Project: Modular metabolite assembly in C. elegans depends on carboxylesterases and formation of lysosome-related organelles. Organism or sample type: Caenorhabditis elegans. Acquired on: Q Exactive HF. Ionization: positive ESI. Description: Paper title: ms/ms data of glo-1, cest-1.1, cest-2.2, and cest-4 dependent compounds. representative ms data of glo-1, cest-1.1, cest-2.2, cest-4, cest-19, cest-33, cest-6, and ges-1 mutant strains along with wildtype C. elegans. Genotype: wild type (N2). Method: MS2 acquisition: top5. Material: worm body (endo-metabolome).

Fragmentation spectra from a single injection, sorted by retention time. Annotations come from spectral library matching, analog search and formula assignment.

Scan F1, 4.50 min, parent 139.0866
picco 56.9429: 18 | picco 72.9376: 15 | picco 83.0497: 12 C5H7O+ loss of C2H4N2 | picco 93.0703: 8 |
picco 97.0651: 8 C6H9O+ loss of CH2N2 | picco 109.0766: 26 C6H9N2+ loss of CH2O | picco 113.9639: 29 | picco 116.9722: 9 |
picco 121.0761: 55 C7H9N2+ loss of H2O | picco 139.0865: 100 precursor
Call: Ion formula C7H11N2O+; adduct and structure open.

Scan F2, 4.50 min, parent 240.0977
picco 56.0436: 3 | picco 58.9145: 3 | picco 84.9605: 4 | picco 93.0454: 6 C5H5N2+ |
picco 139.0502: 21 C6H7N2O2+ | picco 180.1013: 5 | picco 194.0926: 58 C9H12N3O2+ loss of CH2O2 | picco 240.0983: 100 precursor
Call: Ion C10H14N3O4+, likely [M+H]+ of C10H13N3O4; structure open. Likely class: Carboxylic acids and derivatives.
Candidates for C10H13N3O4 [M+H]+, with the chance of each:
- NC(Cn1c2c(c(=O)[nH]c1=O)CCC2)C(=O)O 17%
- not listed 83%

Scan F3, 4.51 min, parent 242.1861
picco 84.0813: 9 C5H10N+ | picco 85.0401: 2 | picco 86.0969: 7 C5H12N+ | picco 112.0759: 4 C6H10NO+ |
picco 122.0605: 5 C7H8NO+ | picco 129.1025: 4 C6H13N2O+ | picco 141.1022: 15 C7H13N2O+ | picco 197.1648: 16 C11H21N2O+ loss of CH3NO |
picco 225.1598: 100 C12H21N2O2+ loss of NH3 | picco 242.1862: 45 precursor
Call: Ion C12H24N3O2+, likely [M+H]+ of C12H23N3O2; structure open.
Candidates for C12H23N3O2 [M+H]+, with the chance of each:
- 3-(4-aminobutyl)-6-(2-methylpropyl)piperazine-2,5-dione, CC(C)CC1NC(=O)C(CCCCN)NC1=O 26%
- 3-(4-aminobutyl)-6-[(2S)-butan-2-yl]piperazine-2,5-dione, CCC(C)C1NC(=O)C(CCCCN)NC1=O (in silico) 10%
- not listed 64%

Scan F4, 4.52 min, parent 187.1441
picco 57.0343: 4 | picco 72.0814: 20 C4H10N+ | picco 113.1077: 5 C6H13N2+ loss of C3H6O2 | picco 114.0916: 95 C6H12NO+ loss of C3H7NO |
picco 127.1230: 6 C7H15N2+ loss of C2H4O2 | picco 128.1072: 44 C7H14NO+ loss of C2H5NO | picco 131.1180: 100 C6H15N2O+ loss of C3H4O | picco 145.1336: 23 C7H17N2O+ loss of C2H2O |
picco 181.9482: 2 | picco 187.1442: 23 precursor
Call: Ion C9H19N2O2+, likely [M+H]+ of C9H18N2O2; structure open. Likely class: Carboxylic acids and derivatives.
Candidates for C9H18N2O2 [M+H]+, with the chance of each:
- N-(4-acetamidobutyl)propanamide, CCC(=O)NCCCCNC(C)=O (in silico) 23%
- not listed 77%

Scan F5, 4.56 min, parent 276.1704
picco 84.0812: 19 C5H10N+ | picco 91.0548: 5 C7H7+ | picco 120.0808: 12 C8H10N+ | picco 129.1026: 11 C6H13N2O+ |
picco 175.0869: 15 C10H11N2O+ | picco 203.0814: 6 C11H11N2O2+ loss of C4H11N | picco 208.8828: 3 | picco 231.1494: 17 C14H19N2O+ loss of CH3NO |
picco 259.1441: 100 C15H19N2O2+ loss of NH3 | picco 276.1702: 33 precursor
Call: Ion formula C15H22N3O2+; adduct and structure open. Likely class: Carboxylic acids and derivatives.
Candidates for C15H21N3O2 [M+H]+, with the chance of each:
- 3-(4-aminobutyl)-6-benzylpiperazine-2,5-dione, NCCCCC1NC(=O)C(Cc2ccccc2)NC1=O 35%
- not listed 65%

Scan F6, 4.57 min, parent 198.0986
picco 70.0660: 14 C4H8N+ | picco 71.0609: 19 C3H7N2+ | picco 110.0721: 15 C5H8N3+ loss of C2H4N2O2 | picco 114.0921: 10 |
picco 128.0461: 11 C4H6N3O2+ loss of C3H6N2 | picco 139.0876: 12 | picco 152.0710: 11 | picco 170.0820: 13 |
picco 180.0880: 26 C7H10N5O+ loss of H2O | picco 198.0994: 100 precursor
Call: Tentative composition C7H12N5O2+.
Candidates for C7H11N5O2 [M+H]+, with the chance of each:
- Cn1c(CO)cnc(NC(=N)N)c1=O 13%
- Nc1nc2c(c(=O)[nH]1)NC(CO)CN2 10%
- not listed 77%

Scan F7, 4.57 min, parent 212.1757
picco 56.9959: 2 | picco 72.0814: 13 C4H10N+ | picco 96.0813: 7 C6H10N+ | picco 141.1023: 8 C7H13N2O+ loss of C4H9N |
picco 153.1022: 7 C8H13N2O+ loss of C3H9N | picco 195.1494: 100 C11H19N2O+ loss of NH3 | picco 212.1759: 39 precursor
Call: Ion C11H22N3O+, likely [M+H]+ of C11H21N3O; structure open.

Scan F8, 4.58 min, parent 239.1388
picco 53.9888: 2 | picco 149.1073: 3 C9H13N2+ loss of C3H6O3 | picco 161.1071: 23 C10H13N2+ loss of C2H6O3 | picco 179.1177: 3 |
picco 189.1026: 12 C11H13N2O+ loss of CH6O2 | picco 207.1130: 72 C11H15N2O2+ loss of CH4O | picco 221.1285: 28 C12H17N2O2+ loss of H2O | picco 229.0360: 2 |
picco 239.1390: 100 precursor
Call: Ion C12H19N2O3+, likely [M+H]+ of C12H18N2O3; structure open.

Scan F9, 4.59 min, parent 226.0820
picco 109.0401: 1 | picco 124.0507: 24 C5H6N3O+ | picco 152.0456: 100 C6H6N3O2+ loss of C3H6O2 | picco 166.0612: 5 C7H8N3O2+ loss of C2H4O2 |
picco 170.0560: 3 | picco 176.0454: 18 C8H6N3O2+ loss of CH6O2 | picco 184.0717: 16 C7H10N3O3+ loss of C2H2O | picco 194.0561: 29 C8H8N3O3+ loss of CH4O |
picco 208.0717: 8 C9H10N3O3+ loss of H2O
Call: Ion C9H12N3O4+, likely [M+H]+ of C9H11N3O4; structure open.

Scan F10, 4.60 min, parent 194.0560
picco 81.0453: 1 | picco 97.0400: 2 | picco 109.0400: 4 | picco 124.0507: 60 C5H6N3O+ loss of C3H2O2 |
picco 135.0438: 2 | picco 138.0664: 2 | picco 152.0456: 100 C6H6N3O2+ loss of C2H2O | picco 166.0610: 17 C7H8N3O2+ loss of CO |
picco 176.0456: 25 C8H6N3O2+ loss of H2O | picco 194.0562: 47 precursor
Call: Ion formula C8H8N3O3+; adduct and structure open. Co-elutes with F9, which gives this ion as a fragment: possibly formed in the source.

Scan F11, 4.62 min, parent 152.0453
picco 58.0659: 5 | picco 59.0737: 7 | picco 81.0454: 4 | picco 92.9005: 2 |
picco 97.0401: 17 C4H5N2O+ loss of C2HNO | picco 110.0721: 2 | picco 124.0507: 100 C5H6N3O+ loss of CO | picco 124.0755: 3 |
picco 133.9275: 3 | picco 152.0466: 42 precursor
Call: Ion C6H6N3O2+, likely [M+H]+ of C6H5N3O2; structure open.
Candidates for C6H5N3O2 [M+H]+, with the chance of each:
- 3-hydroxy-1H-imidazo[4,5-c]pyridin-2-one, O=c1[nH]c2ccncc2n1O 8%
- 5-isocyanato-2,3-dihydroimidazo[2,1-b][1,3]oxazole, O=C=Nc1cnc2n1CCO2 7%
- 5,7-dihydro-3H-pyrrolo[2,3-d]pyrimidine-4,6-dione, O=C1Cc2c(nc[nH]c2=O)N1 4%
- not listed 81%

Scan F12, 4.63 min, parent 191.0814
picco 132.0446: 13 C8H6NO+ loss of C2H5NO | picco 146.0600: 100 C9H8NO+ loss of CH3NO | picco 174.0551: 11 C10H8NO2+ loss of NH3
Call: Ion formula C10H11N2O2+; adduct and structure open.
Candidates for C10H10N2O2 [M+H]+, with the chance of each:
- 2-(2-hydroxy-3H-indol-3-yl)acetamide, NC(=O)CC1C(O)=Nc2ccccc21 18%
- 2-hydroxy-3,4-dihydroquinoline-4-carboxamide, NC(=O)C1CC(O)=Nc2ccccc21 5%
- not listed 77%

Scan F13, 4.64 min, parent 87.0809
picco 53.0030: 8 | picco 55.0184: 2 | picco 55.9351: 4 | picco 56.9655: 2 |
picco 59.0499: 2 | picco 67.0550: 2 | picco 69.0706: 100 C5H9+ loss of H2O | picco 72.9378: 61 |
picco 77.9992: 7 | picco 87.0810: 27 precursor
Call: Ion formula C5H11O+; adduct and structure open.
Candidates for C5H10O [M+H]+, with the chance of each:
- Cyclopentanol, OC1CCCC1 18%
- 2-methyl-3-buten-2-ol, C=CC(C)(C)O 5%
- 2-Methyltetrahydrofuran, CC1CCCO1 5%
- 3-Methyl-3-buten-2-ol, (R)-, C=C(C)C(C)O 3%
- not listed 69%

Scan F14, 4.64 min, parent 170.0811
picco 69.0340: 6 C4H5O+ | picco 79.0545: 4 | picco 94.0658: 6 C6H8N+ loss of C2H4O3 | picco 96.0812: 26 C6H10N+ loss of C2H2O3 |
picco 110.0602: 17 C6H8NO+ loss of C2H4O2 | picco 124.0759: 100 C7H10NO+ loss of CH2O2 | picco 128.9508: 25 | picco 138.1025: 17 |
picco 152.0702: 13 C8H10NO2+ loss of H2O | picco 170.0815: 72 precursor
Call: Ion formula C8H12NO3+; adduct and structure open.

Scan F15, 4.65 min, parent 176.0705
picco 55.9654: 4 | picco 121.0510: 3 | picco 130.0651: 23 C9H8N+ loss of CH2O2 | picco 156.1172: 4 |
picco 158.0603: 15 C10H8NO+ loss of H2O | picco 176.0705: 100 precursor
Call: Ion C10H10NO2+, likely [M+H]+ of C10H9NO2; structure open.
Candidates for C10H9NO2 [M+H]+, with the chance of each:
- 2-Methylquinoline-3,4-diol, Cc1nc2ccccc2c(O)c1O 7%
- 4-hydroxy-3-methyl-1H-quinolin-2-one, Cc1c(O)c2ccccc2[nH]c1=O 4%
- not listed 89%

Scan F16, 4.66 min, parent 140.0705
picco 55.0187: 7 C3H3O+ loss of C4H7NO | picco 55.0550: 4 C4H7+ loss of C3H3NO2 | picco 57.9355: 4 | picco 70.0658: 3 |
picco 74.0970: 13 | picco 98.0604: 100 C5H8NO+ loss of C2H2O | picco 111.9688: 5 | picco 116.9725: 18 |
picco 123.0317: 17 | picco 140.0701: 93 precursor
Call: Ion formula C7H10NO2+; adduct and structure open.
Candidates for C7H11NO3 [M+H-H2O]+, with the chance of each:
- 2-oxo-1-pyrrolidinepropionate, O=C(O)CCN1CCCC1=O 44%
- not listed 56%

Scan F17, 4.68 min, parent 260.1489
picco 81.0704: 8 C6H9+ | picco 84.0451: 7 C4H6NO+ | picco 92.0365: 5 | picco 113.0964: 7 C7H13O+ |
picco 130.0500: 90 C5H8NO3+ | picco 184.0968: 34 C9H14NO3+ loss of C3H8O2 | picco 200.0917: 100 C9H14NO4+ loss of C3H8O | picco 210.1122: 20 |
picco 242.1385: 59 | picco 260.1490: 19 precursor
Call: Ion C12H22NO5+, likely [M+H]+ of C12H21NO5; structure open. Likely class: Carboxylic acids and derivatives.

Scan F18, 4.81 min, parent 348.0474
picco 81.0341: 13 C5H5O+ | picco 97.0290: 15 C5H5O2+ | picco 106.0291: 100 C6H4NO+ | picco 109.0294: 21 C6H5O2+ |
picco 124.0396: 94 C6H6NO2+ | picco 127.0398: 12 C6H7O3+ | picco 136.0624: 18 | picco 188.1507: 6 |
picco 250.0733: 19 | picco 345.9069: 7
Call: Ion formula C12H15NO9P+; adduct and structure open.

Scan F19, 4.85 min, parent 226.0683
picco 91.0182: 49 | picco 102.0554: 83 C4H8NO2+ | picco 115.0789: 52 | picco 226.0682: 100 precursor
Call: Ion formula C8H13NNaO5+; adduct and structure open. Another ion of the same compound would help confirm this.

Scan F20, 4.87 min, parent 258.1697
picco 58.0659: 94 C3H8N+ | picco 70.0658: 22 C4H8N+ | picco 81.0704: 5 C6H9+ | picco 84.0813: 5 C5H10N+ |
picco 101.0235: 1 | picco 104.1075: 2 | picco 112.0872: 9 | picco 123.1171: 37 C9H15+ |
picco 140.1434: 7 C9H18N+ | picco 258.1699: 100 precursor
Call: Ion C13H24NO4+, likely [M+H]+ of C13H23NO4; structure open.
Candidates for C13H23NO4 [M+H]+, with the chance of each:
- 4-oxo-4-(2,2,6,6-tetramethylpiperidin-4-yl)oxybutanoic acid, CC1(C)CC(OC(=O)CCC(=O)O)CC(C)(C)N1 37%
- COC(=O)CC(=O)OC1CC(C)(C)NC(C)(C)C1 3%
- not listed 60%

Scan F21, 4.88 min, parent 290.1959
picco 60.0815: 31 C3H10N+ | picco 83.0860: 17 C6H11+ | picco 85.0289: 100 C4H5O2+ | picco 103.0396: 9 C4H7O3+ |
picco 111.0808: 36 C7H11O+ | picco 120.0448: 28 C7H6NO+ | picco 129.0912: 58 C7H13O2+ | picco 157.0496: 22 C7H9O4+ |
picco 213.1121: 36 C11H17O4+ loss of C3H11NO | picco 290.1960: 98 precursor
Call: Lipid: CAR 7:0;O (C14H27NO5, [M+H]+).

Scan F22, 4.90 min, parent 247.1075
picco 102.0553: 10 C4H8NO2+ | picco 114.0556: 3 | picco 130.0654: 7 C9H8N+ | picco 158.0601: 25 C10H8NO+ loss of C3H7NO2 |
picco 160.0756: 9 C10H10NO+ loss of C3H5NO2 | picco 174.1112: 6 | picco 175.0869: 6 C10H11N2O+ loss of C3H4O2 | picco 201.1023: 100 C12H13N2O+ loss of CH2O2 |
picco 229.0667: 2 | picco 247.1076: 43 precursor
Call: Ion C13H15N2O3+, likely [M+H]+ of C13H14N2O3; structure open. Likely class: Carboxylic acids and derivatives.

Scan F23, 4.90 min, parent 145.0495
picco 53.0394: 8 C4H5+ loss of C2H4O4 | picco 61.0291: 30 C2H5O2+ loss of C4H4O2 | picco 69.0343: 19 C4H5O+ loss of C2H4O3 | picco 81.0340: 12 C5H5O+ loss of CH2O2 + H2O |
picco 85.0290: 100 C4H5O2+ loss of C2H4O2 | picco 86.0970: 4 | picco 97.0289: 33 C5H5O2+ loss of CH4O2 | picco 109.0288: 14 C6H5O2+ loss of 2 H2O |
picco 122.0195: 31 | picco 145.0501: 6 precursor
Call: Ion formula C6H9O4+; adduct and structure open.

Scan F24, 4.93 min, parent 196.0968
picco 94.0658: 8 C6H8N+ | picco 107.0734: 9 | picco 108.0811: 10 C7H10N+ loss of C3H4O3 | picco 113.9641: 6 |
picco 134.0966: 7 C9H12N+ loss of CH2O3 | picco 136.0758: 11 C8H10NO+ loss of C2H4O2 | picco 150.0919: 7 C9H12NO+ loss of CH2O2 | picco 152.0714: 26 C8H10NO2+ loss of C2H4O |
picco 152.1070: 100 C9H14NO+ loss of CO2 | picco 196.0976: 37 precursor
Call: Ion formula C10H14NO3+; adduct and structure open.

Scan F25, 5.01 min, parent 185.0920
picco 78.0273: 6 | picco 108.0449: 34 C6H6NO+ loss of C2H7NO2 | picco 125.0713: 27 C6H9N2O+ loss of C2H4O2 | picco 135.0552: 98 C7H7N2O+ loss of CH6O2 |
picco 145.0295: 6 | picco 153.0662: 9 C7H9N2O2+ loss of CH4O | picco 154.0503: 32 C7H8NO3+ loss of CH5N | picco 167.0817: 29 C8H11N2O2+ loss of H2O |
picco 168.0655: 100 C8H10NO3+ loss of NH3 | picco 185.0922: 68 precursor
Call: Ion formula C8H13N2O3+; adduct and structure open.
Candidates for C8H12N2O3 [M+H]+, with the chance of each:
- methyl 5-(3-aminopropyl)-1,3-oxazole-4-carboxylate, COC(=O)c1ncoc1CCCN 16%
- not listed 84%

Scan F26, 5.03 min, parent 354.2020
picco 99.0810: 30 C6H11O+ | picco 110.0717: 34 C5H8N3+ | picco 125.0963: 66 C8H13O+ | picco 152.0819: 23 C7H10N3O+ |
picco 156.0768: 23 C6H10N3O2+ | picco 198.0872: 57 C8H12N3O3+ | picco 266.1862: 35 | picco 308.1978: 29 C16H26N3O3+ loss of CH2O2 |
picco 312.1912: 30 | picco 354.2022: 100 precursor
Call: Ion C17H28N3O5+, likely [M+H]+ of C17H27N3O5; structure open. Likely class: Carboxylic acids and derivatives.
Candidates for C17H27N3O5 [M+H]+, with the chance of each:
- CCCCCC1OC(O)CC1n1cnc(CC(NC(C)=O)C(=O)O)c1 30%
- CCCCCC(O)C(CC=O)n1cnc(CC(NC(C)=O)C(=O)O)c1 7%
- CCCCCCC(CC(=O)O)n1cnc(CC(NC(C)=O)C(=O)O)c1 (in silico) 4%
- not listed 59%

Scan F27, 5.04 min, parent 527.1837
picco 147.0588: 56 C5H11N2OS+ | picco 149.0750: 15 C5H13N2OS+ | picco 151.9834: 10 | picco 205.0470: 10 |
picco 211.1936: 8 | picco 231.0434: 31 | picco 268.0784: 100 | picco 293.0976: 10 |
picco 379.1085: 9 C16H19N4O5S+ | picco 380.1300: 16 C17H22N3O5S+
Call: Ion C19H35N4O9S2+, likely [M+H]+ of C19H34N4O9S2; structure open. Likely class: Carboxylic acids and derivatives.
Candidates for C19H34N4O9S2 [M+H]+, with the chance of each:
- CC(C)(CO)C(O)C(=O)NCCC(=O)NCCSSCC(NC(=O)CCC(N)C(=O)O)C(=O)O (in silico) 21%
- not listed 79%

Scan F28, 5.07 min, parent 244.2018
picco 72.0814: 100 C4H10N+ | picco 86.0969: 30 C5H12N+ | picco 89.1078: 56 C4H13N2+ | picco 121.0652: 4 |
picco 128.1071: 50 C7H14NO+ | picco 155.1183: 6 C8H15N2O+ loss of C4H11NO | picco 156.1020: 12 C8H14NO2+ loss of C4H12N2 | picco 226.1913: 4 |
picco 227.1761: 7 C12H23N2O2+ loss of NH3 | picco 244.2018: 28 precursor
Call: Ion C12H26N3O2+, likely [M+H]+ of C12H25N3O2; structure open. Likely class: Carboxylic acids and derivatives.
Candidates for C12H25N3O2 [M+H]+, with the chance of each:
- CC(=O)NC(CC(C)C)C(=O)NCCCCN (in silico) 12%
- CCC(C)C(NC(C)=O)C(=O)NCCCCN (in silico) 6%
- not listed 82%

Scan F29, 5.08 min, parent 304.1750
picco 60.0815: 31 C3H10N+ | picco 69.0706: 4 | picco 85.0289: 81 C4H5O2+ | picco 125.0599: 62 C7H9O2+ |
picco 143.0703: 100 C7H11O3+ | picco 144.1019: 9 C7H14NO2+ | picco 161.0811: 20 C7H13O4+ | picco 227.0916: 15 C11H15O5+ loss of C3H11NO |
picco 245.1019: 36 C11H17O6+ loss of C3H9N | picco 304.1753: 83 precursor
Call: Fragments are those of a acylcarnitine. Mass fits CAR 7:1;O2, C14H25NO6, as [M+H]+.

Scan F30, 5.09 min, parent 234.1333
picco 84.0449: 10 C4H6NO+ | picco 86.0606: 49 C4H8NO+ | picco 103.0756: 11 C5H11O2+ | picco 104.0710: 100 C4H10NO2+ |
picco 124.0762: 9 | picco 130.0499: 21 C5H8NO3+ | picco 188.1281: 11 | picco 198.1125: 37 C10H16NO3+ loss of 2 H2O |
picco 216.1232: 68 C10H18NO4+ loss of H2O | picco 234.1334: 25 precursor
Call: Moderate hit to Hopantenic acid, C(CCC(=O)O)NC(=O)C(O)C(C)(C)CO; C10H19NO5 as [M+H]+. The formula is firmer than the structure. (Organic acids and derivatives / Carboxylic acids and derivatives)

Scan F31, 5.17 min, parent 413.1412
picco 74.0607: 1 C3H8NO+ | picco 120.0658: 19 C4H10NO3+ | picco 136.0618: 100 | picco 162.0411: 75 |
picco 268.1039: 4 | picco 281.0992: 43 C9H17N2O8+
Call: C15H20N6O8, seen as [M+H]+. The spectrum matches N6-Threonylcarbamoyladenosine, CC(O)C(NC(=O)Nc1ncnc2c1ncn2C1OC(CO)C(O)C1O)C(=O)O (MSI level 2). Compound class: Purine nucleosides.

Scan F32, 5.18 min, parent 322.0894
picco 143.0316: 27 C4H8NaO4+ | picco 160.0369: 100 C7H7NNaO2+ | picco 185.0421: 74 C6H10NaO5+ | picco 202.0477: 15 C9H9NNaO3+ |
picco 203.0526: 3 | picco 286.0680: 1 | picco 299.0617: 4 | picco 322.0897: 18 precursor
Call: Ion C13H17NNaO7+, likely [M+Na]+ of C13H17NO7; structure open.
Candidates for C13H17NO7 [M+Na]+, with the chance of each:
- anthraniloyl-O-glucose, Nc1ccccc1C(=O)OC1OC(CO)C(O)C(O)C1O 26%
- O=C(O)c1ccccc1NC1OC(CO)C(O)C(O)C1O 7%
- not listed 67%

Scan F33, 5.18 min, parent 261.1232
picco 70.0658: 100 C4H8N+ pyrrolinium (proline/pyrrolidine immonium) | picco 98.0605: 4 C5H8NO+ | picco 107.0495: 34 C7H7O+ hydroxybenzyl | picco 136.0757: 76 C8H10NO+ tyrosine immonium |
picco 147.0441: 7 C9H7O2+ | picco 154.0736: 6 | picco 155.0815: 22 C7H11N2O2+ | picco 188.1071: 4 C12H14NO+ loss of C2H3NO2 |
picco 233.1283: 15 C13H17N2O2+ loss of CO | picco 261.1232: 74 precursor
Call: [M+H]+, C14H16N2O3, O=C1C(Cc2ccc(O)cc2)N=C(O)C2CCCN12, cyclo(tyrosyl-prolyl) [level 2]. (Carboxylic acids and derivatives)

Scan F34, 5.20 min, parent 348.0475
picco 81.0340: 15 C5H5O+ | picco 97.0290: 13 C5H5O2+ | picco 99.0446: 6 C5H7O2+ | picco 106.0291: 100 C6H4NO+ |
picco 109.0288: 25 C6H5O2+ | picco 124.0395: 93 C6H6NO2+ | picco 127.0393: 8 C6H7O3+ | picco 136.0620: 10 |
picco 250.0707: 21 | picco 348.0469: 8 precursor
Call: Ion formula C12H15NO9P+; adduct and structure open.

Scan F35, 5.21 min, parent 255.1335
picco 72.0814: 31 C4H10N+ | picco 150.0546: 6 C8H8NO2+ | picco 166.0501: 12 C8H8NO3+ loss of C4H11NO | picco 192.1018: 10 C11H14NO2+ loss of CH5NO2 |
picco 196.0605: 100 C9H10NO4+ loss of C3H9N | picco 214.0716: 6 | picco 220.0969: 40 C12H14NO3+ loss of H2O + NH3 | picco 237.1229: 6 |
picco 238.1073: 96 C12H16NO4+ loss of NH3 | picco 255.1352: 59 precursor
Call: Ion C12H19N2O4+, likely [M+H]+ of C12H18N2O4; structure open.

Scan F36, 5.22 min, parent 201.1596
picco 57.0343: 3 C3H5O+ | picco 72.0451: 2 C3H6NO+ | picco 86.0970: 56 C5H12N+ | picco 92.0365: 3 |
picco 128.1071: 51 C7H14NO+ loss of C3H7NO | picco 142.1227: 23 C8H16NO+ loss of C2H5NO | picco 145.1336: 100 C7H17N2O+ loss of C3H4O | picco 159.1493: 29 C8H19N2O+ loss of C2H2O |
picco 177.9572: 2 | picco 201.1601: 23 precursor
Call: Level 2: C10H20N2O2 | [M+H]+ | CCC(=O)NCCCCCNC(C)=O

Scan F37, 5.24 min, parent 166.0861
picco 65.0394: 3 | picco 67.0550: 32 C5H7+ loss of C4H5NO2 | picco 92.0500: 1 | picco 94.0656: 4 C6H8N+ loss of C3H4O2 |
picco 95.0495: 9 C6H7O+ loss of C3H5NO | picco 110.0601: 1 | picco 120.0811: 7 C8H10N+ loss of CH2O2 | picco 138.0550: 100 C7H8NO2+ loss of C2H4 |
picco 142.9669: 13 | picco 166.0865: 15 precursor
Call: Ion C9H12NO2+, likely [M+H]+ of C9H11NO2; structure open.
Candidates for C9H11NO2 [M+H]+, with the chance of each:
- Phenylalanine, NC(Cc1ccccc1)C(=O)O 16%
- not listed 84%

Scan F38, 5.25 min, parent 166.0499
picco 65.0393: 3 | picco 67.0549: 28 C5H7+ loss of C3HNO3 | picco 94.0656: 3 | picco 95.0496: 9 C6H7O+ loss of C2HNO2 |
picco 110.0606: 2 | picco 120.0446: 1 | picco 120.0809: 6 | picco 138.0550: 100 C7H8NO2+ loss of CO |
picco 142.9670: 11 | picco 166.0499: 10 precursor
Call: Ion formula C8H8NO3+; adduct and structure open.
